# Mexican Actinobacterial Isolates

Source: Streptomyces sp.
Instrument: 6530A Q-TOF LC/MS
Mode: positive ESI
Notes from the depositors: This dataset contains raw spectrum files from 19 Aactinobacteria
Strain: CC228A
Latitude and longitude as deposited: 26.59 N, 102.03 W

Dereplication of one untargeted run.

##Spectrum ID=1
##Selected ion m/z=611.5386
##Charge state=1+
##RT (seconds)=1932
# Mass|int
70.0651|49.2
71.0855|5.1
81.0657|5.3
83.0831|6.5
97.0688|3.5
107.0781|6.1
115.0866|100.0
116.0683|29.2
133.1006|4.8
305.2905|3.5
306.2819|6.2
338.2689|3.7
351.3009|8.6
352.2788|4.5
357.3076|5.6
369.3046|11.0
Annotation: Main product ions: 369.3046 C22H41O4+, 357.3076 C20H41N2O3+, 351.3009 C21H39N2O2+, 306.2819 C20H36NO+, 115.0866 C5H11N2O+, 70.0651 C4H8N+. Likely formula C36H70N2O5 ([M+H]+, ion C36H71N2O5+). Likely class: Carboxylic acids and derivatives. Confidence 0.95.
Chance of each structure for C36H70N2O5 [M+H]+: CCCCCCCCCCCCCCCC(=O)OC(CCCCCCC)CCCCCCC(=O)NC(CCCN)C(=O)O: 0.09 | CCCCCCCCCCCCCCCC(=O)OC(CCCCCCCCCCCC)CC(=O)NC(CCCN)C(=O)O (in silico): 0.06 | not listed: 0.85

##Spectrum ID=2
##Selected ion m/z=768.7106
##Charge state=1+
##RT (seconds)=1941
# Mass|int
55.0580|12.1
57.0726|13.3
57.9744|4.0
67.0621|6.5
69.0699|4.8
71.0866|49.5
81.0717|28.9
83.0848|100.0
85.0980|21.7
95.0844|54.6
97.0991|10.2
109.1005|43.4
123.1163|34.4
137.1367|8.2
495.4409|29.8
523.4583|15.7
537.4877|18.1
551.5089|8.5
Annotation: Main product ions: 109.1005 C8H13+, 95.0844 C7H11+, 83.0848 C6H11+, 71.0866 C5H11+. Lipid: TG 44:0 (C47H90O6, [M+NH4]+).

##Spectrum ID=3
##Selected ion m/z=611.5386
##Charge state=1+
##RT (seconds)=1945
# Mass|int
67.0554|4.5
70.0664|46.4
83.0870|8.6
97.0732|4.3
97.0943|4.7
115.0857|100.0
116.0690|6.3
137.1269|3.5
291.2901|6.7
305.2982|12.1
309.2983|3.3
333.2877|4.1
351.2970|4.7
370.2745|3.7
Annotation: Assigned ions: 305.2982 C20H37N2+, 115.0857 C5H11N2O+, 70.0664 C4H8N+. Likely formula C36H70N2O5 ([M+H]+, ion C36H71N2O5+). Likely class: Carboxylic acids and derivatives. Confidence 0.94.
Chance of each structure for C36H70N2O5 [M+H]+: CCCCCCCCCCCCCC(CC(=O)NC(CCCN)C(=O)O)OC(=O)CCCCCCCCCCCC(C)C (in silico): 0.08 | CC(C)CCCCCCCCCCCC(=O)OC(CCCCCCCCCCC(C)C)CC(=O)NC(CCCN)C(=O)O (in silico): 0.03 | not listed: 0.89

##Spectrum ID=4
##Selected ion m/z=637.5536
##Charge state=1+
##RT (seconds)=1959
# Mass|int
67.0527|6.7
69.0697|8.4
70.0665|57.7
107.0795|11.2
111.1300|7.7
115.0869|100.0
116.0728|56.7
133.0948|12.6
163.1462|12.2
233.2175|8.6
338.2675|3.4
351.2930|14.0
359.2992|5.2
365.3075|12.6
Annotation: Main product ions: 115.0869 C5H11N2O+, 70.0665 C4H8N+. Likely formula C38H72N2O5 ([M+H]+, ion C38H73N2O5+). Likely class: Carboxylic acids and derivatives. Confidence 0.95.
Chance of each structure for C38H72N2O5 [M+H]+: CCCCCCCC=CCCCCCCCC(=O)OC(CCCCCCCC)CCCCCCC(=O)NC(CCCN)C(=O)O: 0.30 | CCCCCCC=CCCCCCCCC(=O)OC(CCCCCCCC)CCCCCCCC(=O)NC(CCCN)C(=O)O: 0.04 | CCCCCC=CCCCCCCCC(=O)OC(CCCCCCCCC)CCCCCCCC(=O)NC(CCCN)C(=O)O: 0.03 | not listed: 0.63

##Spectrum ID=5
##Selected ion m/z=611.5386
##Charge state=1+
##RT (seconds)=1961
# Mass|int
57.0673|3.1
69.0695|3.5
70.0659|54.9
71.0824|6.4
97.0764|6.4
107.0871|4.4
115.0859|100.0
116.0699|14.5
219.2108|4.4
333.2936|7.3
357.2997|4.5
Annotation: Main product ions: 357.2997 C21H41O4+, 333.2936 C21H37N2O+, 116.0699 C5H10NO2+, 115.0859 C5H11N2O+, 97.0764 C5H9N2+, 70.0659 C4H8N+. Likely formula C36H70N2O5 ([M+H]+, ion C36H71N2O5+). Likely class: Carboxylic acids and derivatives. Confidence 0.95.
Chance of each structure for C36H70N2O5 [M+H]+: CCCCCCCCCCCCCCCC(=O)OC(CCCCCCC)CCCCCCC(=O)NC(CCCN)C(=O)O: 0.09 | CCCCCCCCCCCCCCCC(=O)OC(CCCCCCCCCCCC)CC(=O)NC(CCCN)C(=O)O (in silico): 0.06 | not listed: 0.85

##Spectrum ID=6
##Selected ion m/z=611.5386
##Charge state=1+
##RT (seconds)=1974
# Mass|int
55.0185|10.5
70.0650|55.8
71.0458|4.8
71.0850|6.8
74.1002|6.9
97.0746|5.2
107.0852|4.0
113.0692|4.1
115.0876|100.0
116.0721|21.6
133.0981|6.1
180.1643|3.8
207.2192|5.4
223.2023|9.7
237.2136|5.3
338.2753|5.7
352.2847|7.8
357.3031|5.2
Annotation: Likely formula C36H70N2O5 ([M+H]+, ion C36H71N2O5+). Likely class: Carboxylic acids and derivatives. Confidence 0.95.
Chance of each structure for C36H70N2O5 [M+H]+: CCCCCCCCCCCCCCCC(=O)OC(CCCCCCC)CCCCCCC(=O)NC(CCCN)C(=O)O: 0.09 | CCCCCCCCCCCCCCCC(=O)OC(CCCCCCCCCCCC)CC(=O)NC(CCCN)C(=O)O (in silico): 0.06 | not listed: 0.85

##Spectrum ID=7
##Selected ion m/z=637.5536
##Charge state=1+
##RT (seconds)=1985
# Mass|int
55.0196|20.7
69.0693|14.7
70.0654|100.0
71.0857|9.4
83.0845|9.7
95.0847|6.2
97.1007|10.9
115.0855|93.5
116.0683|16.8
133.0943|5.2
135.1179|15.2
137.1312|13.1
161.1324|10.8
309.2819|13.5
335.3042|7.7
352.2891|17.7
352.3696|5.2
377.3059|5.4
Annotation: Assigned ions: 115.0855 C5H11N2O+, 70.0654 C4H8N+, 55.0196 C3H3O+. Likely formula C38H72N2O5 ([M+H]+, ion C38H73N2O5+). Likely class: Carboxylic acids and derivatives. Confidence 0.93.
Chance of each structure for C38H72N2O5 [M+H]+: CCCCCCCC=CCCCCCCCC(=O)OC(CCCCCCCC)CCCCCCC(=O)NC(CCCN)C(=O)O: 0.30 | CCCCCCC=CCCCCCCCC(=O)OC(CCCCCCCC)CCCCCCCC(=O)NC(CCCN)C(=O)O: 0.04 | CCCCCC=CCCCCCCCC(=O)OC(CCCCCCCCC)CCCCCCCC(=O)NC(CCCN)C(=O)O: 0.03 | not listed: 0.63

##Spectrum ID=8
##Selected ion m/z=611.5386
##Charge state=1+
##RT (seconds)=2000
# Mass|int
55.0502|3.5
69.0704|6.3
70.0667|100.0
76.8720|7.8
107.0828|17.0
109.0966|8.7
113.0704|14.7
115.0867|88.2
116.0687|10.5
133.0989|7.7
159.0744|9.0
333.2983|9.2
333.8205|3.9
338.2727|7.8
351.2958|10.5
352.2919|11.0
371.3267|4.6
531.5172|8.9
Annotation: Fragments: 338.2727 C20H36NO3+, 333.2983 C19H41O4+, 115.0867 C5H11N2O+, 113.0704 C5H9N2O+, 107.0828 C3H11N2O2+, 70.0667 C4H8N+. Likely formula C36H70N2O5 ([M+H]+, ion C36H71N2O5+). Likely class: Carboxylic acids and derivatives. Confidence 0.94.
Chance of each structure for C36H70N2O5 [M+H]+: CCCCCCCCCCCCCCCC(=O)OC(CCCCCCC)CCCCCCC(=O)NC(CCCN)C(=O)O: 0.09 | CCCCCCCCCCCCCCCC(=O)OC(CCCCCCCCCCCC)CC(=O)NC(CCCN)C(=O)O (in silico): 0.06 | not listed: 0.85

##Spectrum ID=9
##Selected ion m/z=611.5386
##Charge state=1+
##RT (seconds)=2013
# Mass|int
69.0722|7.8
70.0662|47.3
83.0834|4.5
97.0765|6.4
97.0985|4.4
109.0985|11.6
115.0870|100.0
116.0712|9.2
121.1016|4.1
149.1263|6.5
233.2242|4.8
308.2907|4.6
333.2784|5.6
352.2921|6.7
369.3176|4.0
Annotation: Fragments: 116.0712 C5H10NO2+, 115.0870 C5H11N2O+, 70.0662 C4H8N+. Likely formula C36H70N2O5 ([M+H]+, ion C36H71N2O5+). Likely class: Carboxylic acids and derivatives. Confidence 0.94.
Chance of each structure for C36H70N2O5 [M+H]+: CCCCCCCCCCCCCCCC(=O)OC(CCCCCCC)CCCCCCC(=O)NC(CCCN)C(=O)O: 0.09 | CCCCCCCCCCCCCCCC(=O)OC(CCCCCCCCCCCC)CC(=O)NC(CCCN)C(=O)O (in silico): 0.06 | not listed: 0.85

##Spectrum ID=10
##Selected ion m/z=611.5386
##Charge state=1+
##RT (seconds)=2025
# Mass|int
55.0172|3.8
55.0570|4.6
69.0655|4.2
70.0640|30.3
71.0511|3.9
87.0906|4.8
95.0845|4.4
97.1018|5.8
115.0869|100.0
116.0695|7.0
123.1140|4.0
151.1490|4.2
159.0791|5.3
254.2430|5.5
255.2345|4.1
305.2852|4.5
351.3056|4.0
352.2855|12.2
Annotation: Fragment formulas: 352.2855 C21H38NO3+, 115.0869 C5H11N2O+, 70.0640 C4H8N+. Likely formula C36H70N2O5 ([M+H]+, ion C36H71N2O5+). Likely class: Carboxylic acids and derivatives. Confidence 0.94.
Chance of each structure for C36H70N2O5 [M+H]+: CCCCCCCCCCCCCCCC(=O)OC(CCCCCCC)CCCCCCC(=O)NC(CCCN)C(=O)O: 0.09 | CCCCCCCCCCCCCCCC(=O)OC(CCCCCCCCCCCC)CC(=O)NC(CCCN)C(=O)O (in silico): 0.06 | not listed: 0.85

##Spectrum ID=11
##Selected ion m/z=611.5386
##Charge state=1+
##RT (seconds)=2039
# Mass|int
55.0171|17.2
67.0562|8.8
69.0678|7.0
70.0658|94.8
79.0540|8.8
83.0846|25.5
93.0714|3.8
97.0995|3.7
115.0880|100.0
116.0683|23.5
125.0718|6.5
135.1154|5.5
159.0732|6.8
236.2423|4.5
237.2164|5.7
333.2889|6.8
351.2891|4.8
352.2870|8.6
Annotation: Fragments: 115.0880 C5H11N2O+, 83.0846 C6H11+, 70.0658 C4H8N+. Likely formula C36H70N2O5 ([M+H]+, ion C36H71N2O5+). Likely class: Carboxylic acids and derivatives. Confidence 0.94.
Chance of each structure for C36H70N2O5 [M+H]+: CCCCCCCCCCCCCCCC(=O)OC(CCCCCCC)CCCCCCC(=O)NC(CCCN)C(=O)O: 0.09 | CCCCCCCCCCCCCCCC(=O)OC(CCCCCCCCCCCC)CC(=O)NC(CCCN)C(=O)O (in silico): 0.06 | not listed: 0.85
